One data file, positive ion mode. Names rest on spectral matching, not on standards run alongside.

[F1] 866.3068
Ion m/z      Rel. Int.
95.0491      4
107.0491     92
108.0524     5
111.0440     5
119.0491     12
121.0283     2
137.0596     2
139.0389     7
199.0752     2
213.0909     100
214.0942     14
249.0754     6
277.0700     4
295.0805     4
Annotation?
Not annotated. Elutes at 3.4 min.

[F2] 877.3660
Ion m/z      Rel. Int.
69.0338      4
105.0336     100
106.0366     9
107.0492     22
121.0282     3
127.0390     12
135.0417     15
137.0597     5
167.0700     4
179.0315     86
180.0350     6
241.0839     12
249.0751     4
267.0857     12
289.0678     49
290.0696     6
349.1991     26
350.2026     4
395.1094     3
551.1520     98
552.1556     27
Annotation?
No annotation. Elutes at 3.6 min.

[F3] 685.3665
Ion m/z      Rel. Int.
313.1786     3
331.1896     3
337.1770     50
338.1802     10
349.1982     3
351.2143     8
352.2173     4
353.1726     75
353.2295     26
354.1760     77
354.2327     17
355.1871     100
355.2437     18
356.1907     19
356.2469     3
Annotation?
Unknown. Elutes at 4.0 min.

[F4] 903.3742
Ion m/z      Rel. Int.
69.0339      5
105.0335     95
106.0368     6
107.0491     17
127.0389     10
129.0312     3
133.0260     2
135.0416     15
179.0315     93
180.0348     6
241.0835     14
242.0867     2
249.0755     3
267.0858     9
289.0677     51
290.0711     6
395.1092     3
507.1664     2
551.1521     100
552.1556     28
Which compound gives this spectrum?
No annotation. Elutes at 3.6 min.

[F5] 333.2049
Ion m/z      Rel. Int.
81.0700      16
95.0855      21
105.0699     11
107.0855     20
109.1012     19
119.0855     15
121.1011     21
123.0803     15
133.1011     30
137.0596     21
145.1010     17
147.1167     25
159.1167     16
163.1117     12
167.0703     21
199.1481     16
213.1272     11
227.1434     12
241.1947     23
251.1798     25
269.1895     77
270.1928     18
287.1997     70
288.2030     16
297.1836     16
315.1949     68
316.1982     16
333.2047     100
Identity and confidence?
The ion is C20H29O4+. Class: Prenol lipids. Elutes at 3.8 min.
Fragment ions: 81.0700 C6H9+; 95.0855 C7H11+; 105.0699 C8H9+; 107.0855 C8H11+; 109.1012 C8H13+; 119.0855 C9H11+; 121.1011 C9H13+; 123.0803 C8H11O+; 133.1011 C10H13+; 137.0596 C8H9O2+; 145.1010 C11H13+; 147.1167 C11H15+; 159.1167 C12H15+; 163.1117 C11H15O+; 167.0703 C9H11O3+; 199.1481 C15H19+; 213.1272 C15H17O+; 227.1434 C16H19O+; 241.1947 C18H25+ loss of C2H4O4; 251.1798 C19H23+ loss of CH6O4; 269.1895 C19H25O+ loss of CH2O2 + H2O; 287.1997 C19H27O2+ loss of CH2O2; 297.1836 C20H25O2+ loss of 2 H2O; 315.1949 C20H27O3+ loss of H2O; 333.2047 precursor

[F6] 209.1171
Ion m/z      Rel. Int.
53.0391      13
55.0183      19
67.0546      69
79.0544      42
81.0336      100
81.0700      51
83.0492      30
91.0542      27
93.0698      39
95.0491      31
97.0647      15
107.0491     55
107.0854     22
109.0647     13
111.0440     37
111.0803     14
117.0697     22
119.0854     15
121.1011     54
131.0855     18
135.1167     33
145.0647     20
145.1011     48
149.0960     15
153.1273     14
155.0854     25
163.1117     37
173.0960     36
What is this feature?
The ion is C12H17O3+. Elutes at 2.8 min.
Fragment ions: 53.0391 C4H5+; 55.0183 C3H3O+; 67.0546 C5H7+; 79.0544 C6H7+; 81.0336 C5H5O+; 81.0700 C6H9+; 83.0492 C5H7O+; 91.0542 C7H7+; 93.0698 C7H9+; 95.0491 C6H7O+; 97.0647 C6H9O+; 107.0491 C7H7O+; 107.0854 C8H11+; 109.0647 C7H9O+; 111.0440 C6H7O2+ loss of C6H10O; 111.0803 C7H11O+ loss of C5H6O2; 117.0697 C9H9+ loss of C3H8O3; 119.0854 C9H11+ loss of C3H6O3; 121.1011 C9H13+ loss of C3H4O3; 131.0855 C10H11+ loss of C2H6O3; 135.1167 C10H15+ loss of C2H2O3; 145.0647 C10H9O+ loss of C2H8O2; 145.1011 C11H13+ loss of CH2O2 + H2O; 149.0960 C10H13O+ loss of C2H4O2; 153.1273 C10H17O+ loss of C2O2; 155.0854 C12H11+ loss of 3 H2O; 163.1117 C11H15O+ loss of CH2O2; 173.0960 C12H13O+ loss of 2 H2O

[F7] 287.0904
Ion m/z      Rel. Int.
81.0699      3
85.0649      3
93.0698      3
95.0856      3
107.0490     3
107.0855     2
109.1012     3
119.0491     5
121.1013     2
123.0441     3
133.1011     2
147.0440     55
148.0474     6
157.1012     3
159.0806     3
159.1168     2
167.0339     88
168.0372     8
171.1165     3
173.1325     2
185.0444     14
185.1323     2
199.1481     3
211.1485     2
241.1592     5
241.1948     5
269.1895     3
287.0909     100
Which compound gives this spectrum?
[M+H]+ of C16H14O5. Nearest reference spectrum Sakuranetin, COc1cc(O)c2c(c1)OC(c1ccc(O)cc1)CC2=O; the fit is partial, so an isomer is as likely. Elutes at 3.4 min.
Fragment ions: 107.0490 C7H7O+; 119.0491 C8H7O+; 123.0441 C7H7O2+; 147.0440 C9H7O2+; 167.0339 C8H7O4+; 287.0909 precursor

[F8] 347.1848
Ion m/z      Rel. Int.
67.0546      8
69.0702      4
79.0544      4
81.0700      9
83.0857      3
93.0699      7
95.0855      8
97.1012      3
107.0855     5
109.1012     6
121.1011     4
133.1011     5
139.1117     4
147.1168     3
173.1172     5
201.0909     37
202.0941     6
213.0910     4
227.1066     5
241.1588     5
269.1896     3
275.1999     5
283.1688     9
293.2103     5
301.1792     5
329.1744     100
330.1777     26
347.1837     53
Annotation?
The ion is C20H27O5+. Elutes at 3.9 min.
Fragment ions: 67.0546 C5H7+; 69.0702 C5H9+; 79.0544 C6H7+; 81.0700 C6H9+; 93.0699 C7H9+; 95.0855 C7H11+; 107.0855 C8H11+; 109.1012 C8H13+; 121.1011 C9H13+; 133.1011 C10H13+; 173.1172 C9H17O3+; 201.0909 C13H13O2+; 213.0910 C14H13O2+; 227.1066 C15H15O2+; 241.1588 C17H21O+; 275.1999 C18H27O2+ loss of C2O3; 283.1688 C19H23O2+ loss of CH2O2 + H2O; 301.1792 C19H25O3+ loss of CH2O2; 329.1744 C20H25O4+ loss of H2O; 347.1837 precursor

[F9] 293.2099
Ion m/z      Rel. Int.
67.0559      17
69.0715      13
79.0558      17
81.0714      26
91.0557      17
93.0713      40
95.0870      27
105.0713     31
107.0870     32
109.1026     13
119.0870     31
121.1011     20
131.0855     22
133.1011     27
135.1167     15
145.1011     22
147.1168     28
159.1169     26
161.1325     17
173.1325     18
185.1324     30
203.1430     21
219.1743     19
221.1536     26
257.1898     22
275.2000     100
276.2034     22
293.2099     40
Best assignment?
The ion is C18H29O3+. Elutes at 3.5 min.
Fragment ions: 121.1011 C9H13+; 131.0855 C10H11+; 133.1011 C10H13+; 135.1167 C10H15+; 145.1011 C11H13+; 147.1168 C11H15+; 159.1169 C12H15+; 161.1325 C12H17+; 173.1325 C13H17+; 203.1430 C14H19O+ loss of C4H10O2; 219.1743 C15H23O+ loss of C3H6O2; 221.1536 C14H21O2+ loss of C4H8O; 257.1898 C18H25O+ loss of 2 H2O; 275.2000 C18H27O2+ loss of H2O; 293.2099 precursor

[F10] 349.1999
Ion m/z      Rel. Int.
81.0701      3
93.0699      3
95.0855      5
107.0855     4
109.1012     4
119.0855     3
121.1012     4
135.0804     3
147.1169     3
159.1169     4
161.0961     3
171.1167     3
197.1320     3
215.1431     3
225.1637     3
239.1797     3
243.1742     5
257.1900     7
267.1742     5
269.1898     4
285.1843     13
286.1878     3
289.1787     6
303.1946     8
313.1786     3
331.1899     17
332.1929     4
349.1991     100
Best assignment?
The ion is C20H29O5+. Elutes at 3.6 min.
Fragment ions: 81.0701 C6H9+; 93.0699 C7H9+; 95.0855 C7H11+; 107.0855 C8H11+; 109.1012 C8H13+; 119.0855 C9H11+; 121.1012 C9H13+; 135.0804 C9H11O+; 147.1169 C11H15+; 159.1169 C12H15+; 161.0961 C11H13O+; 171.1167 C13H15+; 197.1320 C15H17+; 215.1431 C15H19O+; 225.1637 C17H21+; 239.1797 C18H23+; 243.1742 C17H23O+; 257.1900 C18H25O+ loss of C2H4O4; 267.1742 C19H23O+ loss of CH6O4; 269.1898 C19H25O+ loss of CH4O4; 285.1843 C19H25O2+ loss of CH2O2 + H2O; 289.1787 C18H25O3+ loss of C2H4O2; 303.1946 C19H27O3+ loss of CH2O2; 313.1786 C20H25O3+ loss of 2 H2O; 331.1899 C20H27O4+ loss of H2O; 349.1991 precursor

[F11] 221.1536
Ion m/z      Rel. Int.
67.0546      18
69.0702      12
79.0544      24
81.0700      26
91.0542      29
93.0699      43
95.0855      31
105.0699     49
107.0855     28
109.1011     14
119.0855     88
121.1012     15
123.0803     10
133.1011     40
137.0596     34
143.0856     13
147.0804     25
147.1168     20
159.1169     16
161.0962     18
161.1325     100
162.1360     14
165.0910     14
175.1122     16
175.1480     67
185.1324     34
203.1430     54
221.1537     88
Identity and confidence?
The ion is C14H21O2+. Co-elutes with F9, which gives this ion as a fragment: possibly formed in the source. Elutes at 3.5 min.
Fragment ions: 67.0546 C5H7+; 69.0702 C5H9+; 79.0544 C6H7+; 81.0700 C6H9+; 91.0542 C7H7+; 93.0699 C7H9+; 95.0855 C7H11+; 105.0699 C8H9+; 107.0855 C8H11+; 109.1011 C8H13+; 119.0855 C9H11+; 121.1012 C9H13+; 123.0803 C8H11O+ loss of C6H10O; 133.1011 C10H13+ loss of C4H8O2; 137.0596 C8H9O2+ loss of C6H12; 143.0856 C11H11+ loss of C3H10O2; 147.0804 C10H11O+ loss of C4H10O; 147.1168 C11H15+ loss of C3H6O2; 159.1169 C12H15+ loss of C2H6O2; 161.0962 C11H13O+ loss of C3H8O; 161.1325 C12H17+ loss of C2H4O2; 165.0910 C10H13O2+ loss of C4H8; 175.1122 C12H15O+ loss of C2H6O; 175.1480 C13H19+ loss of CH2O2; 185.1324 C14H17+ loss of 2 H2O; 203.1430 C14H19O+ loss of H2O; 221.1537 precursor

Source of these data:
Organism: Mus musculus
Instrument: Q Exactive
Preparation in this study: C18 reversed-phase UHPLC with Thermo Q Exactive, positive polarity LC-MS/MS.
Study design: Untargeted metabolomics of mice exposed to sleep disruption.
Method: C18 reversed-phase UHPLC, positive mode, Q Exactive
Strain: C57BL/6N
Treatment: sleep disruption (group not specified)
Dataset: ONR MouseStudy
Tags: Sleep disruption
